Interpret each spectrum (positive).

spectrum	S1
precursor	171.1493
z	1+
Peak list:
55.055=13% = C4H7+
72.045=86% = C3H6NO+ (loss of C6H13N)
83.086=24% = C6H11+ (loss of C3H8N2O)
89.071=100% = C3H9N2O+ (loss of C6H10)
98.061=4% = C5H8NO+ (loss of C4H11N)
115.087=3%
141.970=3%
171.149=75% = precursor
Result: Likely formula C9H18N2O ([M+H]+, ion C9H19N2O+). Observed at 88 s.
Chance of each structure for C9H18N2O [M+H]+: 3-Cyclohexyl-1,1-dimethylurea, CN(C)C(=O)NC1CCCCC1, p=28%; none of these, p=72%

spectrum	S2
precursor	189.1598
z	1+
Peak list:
60.081=36% = C3H10N+
84.081=100% = C5H10N+
130.086=59% = C6H12NO2+ (loss of C3H9N)
144.138=4%
150.046=3%
167.056=4%
168.055=10%
189.160=25% = precursor
Result: Composition C9H21N2O2+; not identified further. Class: Carboxylic acids and derivatives. Observed at 61 s.

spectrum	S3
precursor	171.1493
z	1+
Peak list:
55.055=10% = C4H7+
72.045=79% = C3H6NO+ (loss of C6H13N)
83.086=24% = C6H11+ (loss of C3H8N2O)
89.071=100% = C3H9N2O+ (loss of C6H10)
171.149=82% = precursor
Result: Likely formula C9H18N2O ([M+H]+, ion C9H19N2O+). Observed at 66 s.
Chance of each structure for C9H18N2O [M+H]+: 3-Cyclohexyl-1,1-dimethylurea, CN(C)C(=O)NC1CCCCC1, p=28%; none of these, p=72%

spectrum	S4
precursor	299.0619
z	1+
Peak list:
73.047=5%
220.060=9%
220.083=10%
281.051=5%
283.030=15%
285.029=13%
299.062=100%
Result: Unknown. Observed at 82 s.

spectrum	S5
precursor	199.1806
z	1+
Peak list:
55.055=6% = C4H7+
69.070=7% = C5H9+
72.045=5% = C3H6NO+
74.097=100% = C4H12N+
83.086=10% = C6H11+
97.101=3%
100.076=31% = C5H10NO+ (loss of C6H13N)
117.102=2%
176.933=3%
193.947=9%
194.943=29%
199.181=24% = precursor
Result: Likely formula C11H22N2O ([M+H]+, ion C11H23N2O+). Class: Organic carbonic acids and derivatives. Observed at 39 s.
Chance of each structure for C11H22N2O [M+H]+: 3-cyclohexyl-1,1-diethylurea, CCN(CC)C(=O)NC1CCCCC1, p=20%; none of these, p=80%

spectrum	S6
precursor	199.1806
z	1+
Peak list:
55.055=4% = C4H7+
69.070=3%
72.045=9% = C3H6NO+
74.097=100% = C4H12N+
83.086=8% = C6H11+
100.076=31% = C5H10NO+ (loss of C6H13N)
117.102=3%
193.947=5%
194.944=16%
199.181=27% = precursor
Result: Likely formula C11H22N2O ([M+H]+, ion C11H23N2O+). Class: Organic carbonic acids and derivatives. Observed at 91 s.
Chance of each structure for C11H22N2O [M+H]+: 3-cyclohexyl-1,1-diethylurea, CCN(CC)C(=O)NC1CCCCC1, p=20%; none of these, p=80%

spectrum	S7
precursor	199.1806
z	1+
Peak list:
55.055=4% = C4H7+
69.071=3%
72.045=6% = C3H6NO+
74.097=100% = C4H12N+
83.086=7% = C6H11+
100.076=31% = C5H10NO+ (loss of C6H13N)
148.977=4%
199.181=24% = precursor
Result: Likely formula C11H22N2O ([M+H]+, ion C11H23N2O+). Class: Organic carbonic acids and derivatives. Observed at 64 s.
Chance of each structure for C11H22N2O [M+H]+: 3-cyclohexyl-1,1-diethylurea, CCN(CC)C(=O)NC1CCCCC1, p=20%; none of these, p=80%

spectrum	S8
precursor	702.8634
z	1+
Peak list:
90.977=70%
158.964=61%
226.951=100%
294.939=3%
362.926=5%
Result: No annotation. Observed at 52 s.

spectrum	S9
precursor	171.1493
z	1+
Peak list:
55.055=7% = C4H7+
72.045=85% = C3H6NO+ (loss of C6H13N)
83.086=27% = C6H11+ (loss of C3H8N2O)
89.071=100% = C3H9N2O+ (loss of C6H10)
132.979=3%
141.970=2%
148.977=2%
165.987=3%
171.149=89% = precursor
Result: Likely formula C9H18N2O ([M+H]+, ion C9H19N2O+). Observed at 82 s.
Chance of each structure for C9H18N2O [M+H]+: 3-Cyclohexyl-1,1-dimethylurea, CN(C)C(=O)NC1CCCCC1, p=28%; none of these, p=72%

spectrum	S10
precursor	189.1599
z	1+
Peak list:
60.081=34% = C3H10N+
84.081=100% = C5H10N+
130.086=63% = C6H12NO2+ (loss of C3H9N)
144.138=4%
189.160=30% = precursor
Result: Composition C9H21N2O2+; not identified further. Class: Carboxylic acids and derivatives. Observed at 50 s.

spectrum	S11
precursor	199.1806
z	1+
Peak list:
55.055=5% = C4H7+
57.070=2%
69.070=6% = C5H9+
72.045=7% = C3H6NO+
74.097=100% = C4H12N+
83.086=7% = C6H11+
100.076=31% = C5H10NO+ (loss of C6H13N)
193.947=7%
194.944=28%
199.181=27% = precursor
Result: Likely formula C11H22N2O ([M+H]+, ion C11H23N2O+). Class: Organic carbonic acids and derivatives. Observed at 44 s.
Chance of each structure for C11H22N2O [M+H]+: 3-cyclohexyl-1,1-diethylurea, CCN(CC)C(=O)NC1CCCCC1, p=20%; none of these, p=80%

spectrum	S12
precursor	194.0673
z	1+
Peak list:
58.066=1%
72.938=1%
74.097=1%
113.964=2%
122.035=3% = C5H4N3O+ (loss of C2H4N2O)
124.051=1% = C5H6N3O+ (loss of C2H2N2O)
131.974=2%
135.044=3%
149.046=2% = C6H5N4O+ (loss of CH3NO)
153.042=1% = C5H5N4O2+ (loss of C2H3N)
166.072=4% = C6H8N5O+ (loss of CO)
167.056=15% = C6H7N4O2+ (loss of HCN)
170.914=1%
176.057=1% = C7H6N5O+ (loss of H2O)
177.041=7% = C7H5N4O2+ (loss of NH3)
179.044=1%
188.924=4%
194.067=100% = precursor
Result: Likely formula C7H7N5O2 ([M+H]+, ion C7H8N5O2+). Class: Pteridines and derivatives. Observed at 85 s.
Chance of each structure for C7H7N5O2 [M+H]+: 6-(hydroxymethyl)-2-imino-1H-pteridin-4-ol, N=c1nc(O)c2nc(CO)cnc2[nH]1, p=30%; 2-amino-3-methyl-5H-pteridine-4,6-dione, Cn1c(N)nc2ncc(=O)[nH]c2c1=O, p=8%; 2-amino-7-methyl-3,5-dihydropteridine-4,6-dione, Cc1nc2[nH]c(=N)nc(O)c2[nH]c1=O, p=5%; 2-amino-3-methyl-8H-pteridine-4,7-dione, Cn1c(N)nc2[nH]c(=O)cnc2c1=O, p=3%; none of these, p=54%

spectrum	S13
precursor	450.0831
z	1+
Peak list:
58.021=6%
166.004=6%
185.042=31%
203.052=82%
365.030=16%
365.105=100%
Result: No confident match or formula. Observed at 60 s.

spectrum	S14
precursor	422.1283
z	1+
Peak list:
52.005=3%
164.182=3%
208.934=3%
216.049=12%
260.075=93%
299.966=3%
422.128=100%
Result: Likely formula C15H21N5O8 ([M+Na]+, ion C15H21N5NaO8+). This ion alone may not settle the call. Observed at 70 s.

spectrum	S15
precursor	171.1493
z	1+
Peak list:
55.055=9% = C4H7+
69.071=2%
72.045=79% = C3H6NO+ (loss of C6H13N)
83.086=22% = C6H11+ (loss of C3H8N2O)
84.960=2%
89.071=100% = C3H9N2O+ (loss of C6H10)
116.972=5%
133.035=3%
148.977=2%
171.149=81% = precursor
Result: Likely formula C9H18N2O ([M+H]+, ion C9H19N2O+). Observed at 48 s.
Chance of each structure for C9H18N2O [M+H]+: 3-Cyclohexyl-1,1-dimethylurea, CN(C)C(=O)NC1CCCCC1, p=28%; none of these, p=72%

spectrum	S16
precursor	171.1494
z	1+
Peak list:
55.055=9% = C4H7+
72.045=92% = C3H6NO+ (loss of C6H13N)
83.086=25% = C6H11+ (loss of C3H8N2O)
89.071=100% = C3H9N2O+ (loss of C6H10)
132.979=4%
171.149=86% = precursor
Result: Likely formula C9H18N2O ([M+H]+, ion C9H19N2O+). Observed at 77 s.
Chance of each structure for C9H18N2O [M+H]+: 3-Cyclohexyl-1,1-dimethylurea, CN(C)C(=O)NC1CCCCC1, p=28%; none of these, p=72%

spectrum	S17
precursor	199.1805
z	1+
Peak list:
55.055=3%
69.071=3%
72.045=5% = C3H6NO+
74.097=100% = C4H12N+
83.086=9% = C6H11+
100.076=28% = C5H10NO+ (loss of C6H13N)
188.927=2%
193.948=6%
194.944=14%
199.181=26% = precursor
Result: Likely formula C11H22N2O ([M+H]+, ion C11H23N2O+). Class: Organic carbonic acids and derivatives. Observed at 85 s.
Chance of each structure for C11H22N2O [M+H]+: 3-cyclohexyl-1,1-diethylurea, CCN(CC)C(=O)NC1CCCCC1, p=20%; none of these, p=80%

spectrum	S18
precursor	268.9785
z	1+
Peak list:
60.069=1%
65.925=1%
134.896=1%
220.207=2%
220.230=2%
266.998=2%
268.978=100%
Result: No annotation. Observed at 39 s.

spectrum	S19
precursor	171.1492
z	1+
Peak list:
55.055=10% = C4H7+
69.071=3%
72.045=87% = C3H6NO+ (loss of C6H13N)
83.086=29% = C6H11+ (loss of C3H8N2O)
89.071=100% = C3H9N2O+ (loss of C6H10)
171.149=89% = precursor
Result: Likely formula C9H18N2O ([M+H]+, ion C9H19N2O+). Observed at 60 s.
Chance of each structure for C9H18N2O [M+H]+: 3-Cyclohexyl-1,1-dimethylurea, CN(C)C(=O)NC1CCCCC1, p=28%; none of these, p=72%

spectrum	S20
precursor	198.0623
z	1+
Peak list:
55.935=4%
86.035=18%
95.061=2%
109.051=10% = C4H5N4+ (loss of C2H3NO3)
110.035=24% = C4H4N3O+ (loss of C2H4N2O2)
112.051=12% = C4H6N3O+ (loss of C2H2N2O2)
113.035=2%
115.879=2%
125.046=8% = C4H5N4O+ (loss of C2H3NO2)
127.061=9% = C4H7N4O+ (loss of C2HNO2)
135.030=2%
137.046=43% = C5H5N4O+ (loss of CH3NO2)
141.064=4%
142.072=79%
142.159=4%
152.057=100% = C5H6N5O+ (loss of CH2O2)
153.041=5% = C5H5N4O2+ (loss of CH3NO)
154.072=41% = C5H8N5O+ (loss of CO2)
156.040=6% = C5H6N3O3+ (loss of CH2N2)
163.025=6%
170.068=12% = C5H8N5O2+ (loss of CO)
180.052=98% = C6H6N5O2+ (loss of H2O)
181.035=9% = C6H5N4O3+ (loss of NH3)
198.062=82% = precursor
Result: Likely formula C6H7N5O3 ([M+H]+, ion C6H8N5O3+). Observed at 71 s.
Chance of each structure for C6H7N5O3 [M+H]+: CN1C(=O)NC2=NNC=NC2(O)C1=O, p=10%; Nc1nc(=O)c2c([nH]1)NC(O)C(=O)N2 (in silico), p=7%; NC1=NC2=NCC(=O)NC2(O)C(=O)N1 (in silico), p=5%; none of these, p=78%

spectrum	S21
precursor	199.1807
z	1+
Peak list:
55.055=4% = C4H7+
57.071=3%
69.071=4% = C5H9+
72.045=6% = C3H6NO+
74.097=100% = C4H12N+
83.086=7% = C6H11+
100.076=33% = C5H10NO+ (loss of C6H13N)
148.977=2%
193.947=3%
194.943=10%
199.181=27% = precursor
Result: Likely formula C11H22N2O ([M+H]+, ion C11H23N2O+). Class: Organic carbonic acids and derivatives. Observed at 80 s.
Chance of each structure for C11H22N2O [M+H]+: 3-cyclohexyl-1,1-diethylurea, CCN(CC)C(=O)NC1CCCCC1, p=20%; none of these, p=80%

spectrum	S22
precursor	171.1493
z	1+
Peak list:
55.055=11% = C4H7+
69.071=3%
72.045=88% = C3H6NO+ (loss of C6H13N)
83.086=26% = C6H11+ (loss of C3H8N2O)
89.071=100% = C3H9N2O+ (loss of C6H10)
132.978=2%
164.984=2%
165.987=4%
171.149=95% = precursor
Result: Likely formula C9H18N2O ([M+H]+, ion C9H19N2O+). Observed at 38 s.
Chance of each structure for C9H18N2O [M+H]+: 3-Cyclohexyl-1,1-dimethylurea, CN(C)C(=O)NC1CCCCC1, p=28%; none of these, p=72%

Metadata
Species: Synechococcus elongatus PCC 6301
MS platform: Q Exactive HF
Preparation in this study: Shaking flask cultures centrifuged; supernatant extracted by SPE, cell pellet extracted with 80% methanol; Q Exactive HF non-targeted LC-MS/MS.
Setting: shaking flask culture
Extract: 80% methanol
Material: cell pellet
Project: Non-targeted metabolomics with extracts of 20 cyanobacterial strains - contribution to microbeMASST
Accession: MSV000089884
